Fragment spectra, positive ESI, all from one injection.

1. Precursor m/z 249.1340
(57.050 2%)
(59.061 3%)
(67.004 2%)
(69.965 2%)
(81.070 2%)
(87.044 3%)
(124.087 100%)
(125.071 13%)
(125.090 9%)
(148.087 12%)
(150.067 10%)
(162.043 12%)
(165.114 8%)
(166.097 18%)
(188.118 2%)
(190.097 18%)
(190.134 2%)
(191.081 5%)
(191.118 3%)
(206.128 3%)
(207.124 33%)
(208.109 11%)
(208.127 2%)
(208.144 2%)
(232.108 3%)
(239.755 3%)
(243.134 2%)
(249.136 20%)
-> Precursor ion composition C12H17N4O2+; no structure assigned. Eluted at 434 s.
Fragment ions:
124.087 = C6H10N3+
125.071 = C6H9N2O+
148.087 = C8H10N3+
150.067 = C7H8N3O+
162.043 = C8H6N2O2+•
165.114 = C8H13N4+
166.097 = C8H12N3O+
190.097 = C10H12N3O+
191.081 = C10H11N2O2+
207.124 = C10H15N4O+
208.109 = C10H14N3O2+
249.136 = precursor

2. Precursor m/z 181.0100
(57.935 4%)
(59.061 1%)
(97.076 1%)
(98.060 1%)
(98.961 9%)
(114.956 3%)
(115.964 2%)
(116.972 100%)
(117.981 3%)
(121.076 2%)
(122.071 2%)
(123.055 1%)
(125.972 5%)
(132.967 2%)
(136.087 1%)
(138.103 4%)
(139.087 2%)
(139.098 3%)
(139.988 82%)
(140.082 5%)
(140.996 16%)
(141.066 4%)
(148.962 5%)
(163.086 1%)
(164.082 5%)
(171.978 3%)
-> Unassigned. Eluted at 435 s.

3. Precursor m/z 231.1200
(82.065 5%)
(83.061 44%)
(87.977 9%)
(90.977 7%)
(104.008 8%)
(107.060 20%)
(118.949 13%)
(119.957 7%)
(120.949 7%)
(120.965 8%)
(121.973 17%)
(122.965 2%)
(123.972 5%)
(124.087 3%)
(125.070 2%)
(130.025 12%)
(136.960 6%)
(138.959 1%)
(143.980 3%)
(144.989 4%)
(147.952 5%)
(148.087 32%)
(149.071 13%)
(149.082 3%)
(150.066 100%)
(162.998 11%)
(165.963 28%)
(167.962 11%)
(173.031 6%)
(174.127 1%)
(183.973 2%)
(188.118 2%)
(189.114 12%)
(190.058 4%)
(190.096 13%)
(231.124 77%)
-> Unknown. Eluted at 438 s.

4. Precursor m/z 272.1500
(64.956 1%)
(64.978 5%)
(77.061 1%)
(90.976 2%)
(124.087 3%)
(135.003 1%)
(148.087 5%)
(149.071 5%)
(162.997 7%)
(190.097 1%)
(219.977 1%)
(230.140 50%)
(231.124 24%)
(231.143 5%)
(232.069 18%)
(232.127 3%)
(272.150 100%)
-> Unassigned. Eluted at 444 s.

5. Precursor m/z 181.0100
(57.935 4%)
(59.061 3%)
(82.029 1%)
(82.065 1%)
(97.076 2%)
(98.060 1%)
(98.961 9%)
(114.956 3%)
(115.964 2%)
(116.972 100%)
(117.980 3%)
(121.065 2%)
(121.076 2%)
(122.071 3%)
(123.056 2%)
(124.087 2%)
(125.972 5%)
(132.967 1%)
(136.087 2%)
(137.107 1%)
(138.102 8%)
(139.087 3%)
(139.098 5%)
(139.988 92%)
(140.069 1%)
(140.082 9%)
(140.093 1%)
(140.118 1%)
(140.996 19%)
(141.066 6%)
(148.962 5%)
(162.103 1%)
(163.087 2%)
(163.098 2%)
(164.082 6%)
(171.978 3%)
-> No annotation. Eluted at 446 s.

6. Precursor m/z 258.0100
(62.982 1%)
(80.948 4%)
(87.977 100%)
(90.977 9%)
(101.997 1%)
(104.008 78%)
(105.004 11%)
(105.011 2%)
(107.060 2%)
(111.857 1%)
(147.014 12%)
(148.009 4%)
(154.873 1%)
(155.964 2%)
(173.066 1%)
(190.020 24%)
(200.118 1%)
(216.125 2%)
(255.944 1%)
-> No annotation. Eluted at 447 s.

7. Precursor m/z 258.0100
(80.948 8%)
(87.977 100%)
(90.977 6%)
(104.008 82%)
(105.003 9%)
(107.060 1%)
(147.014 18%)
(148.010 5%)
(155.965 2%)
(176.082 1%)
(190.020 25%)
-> Not annotated. Eluted at 457 s.

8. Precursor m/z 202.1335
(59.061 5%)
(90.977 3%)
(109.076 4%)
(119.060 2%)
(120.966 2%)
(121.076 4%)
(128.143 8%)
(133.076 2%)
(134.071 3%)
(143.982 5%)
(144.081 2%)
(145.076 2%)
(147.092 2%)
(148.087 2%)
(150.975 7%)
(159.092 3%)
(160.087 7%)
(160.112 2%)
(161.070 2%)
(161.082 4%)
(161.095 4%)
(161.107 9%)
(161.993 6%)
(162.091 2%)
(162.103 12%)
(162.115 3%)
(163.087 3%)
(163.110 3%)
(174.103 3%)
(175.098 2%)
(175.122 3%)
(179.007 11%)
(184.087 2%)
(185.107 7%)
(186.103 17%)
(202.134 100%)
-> The ion is C12H16N3+. Eluted at 461 s.
Fragment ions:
59.061 = C2H7N2+
109.076 = C6H9N2+
119.060 = C7H7N2+
121.076 = C7H9N2+
133.076 = C8H9N2+
134.071 = C7H8N3+
144.081 = C10H10N+
145.076 = C9H9N2+
147.092 = C9H11N2+
148.087 = C8H10N3+
159.092 = C10H11N2+
160.087 = C9H10N3+
160.112 = C11H14N+
161.095 = C9H11N3+•
161.107 = C10H13N2+
162.103 = C9H12N3+
162.115 = C10H14N2+•
163.110 = C9H13N3+•
174.103 = C10H12N3+
175.122 = C11H15N2+
185.107 = C12H13N2+
186.103 = C11H12N3+
202.134 = precursor

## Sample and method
Organism or sample type: Mus musculus
Acquired on: Q Exactive
Study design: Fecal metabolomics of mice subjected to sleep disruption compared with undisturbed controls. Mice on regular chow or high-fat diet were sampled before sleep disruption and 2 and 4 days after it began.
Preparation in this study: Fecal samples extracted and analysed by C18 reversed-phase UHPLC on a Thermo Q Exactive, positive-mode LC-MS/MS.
This injection: treatment: control (no sleep disruption); medium: regular chow diet; method: C18 RP UHPLC, Q Exactive, positive mode; material: feces; time: day 2 of sleep disruption; latitude and longitude as deposited: 42.06 N, 87.67 W; strain: C57BL/6N
Study: ONR MouseStudy
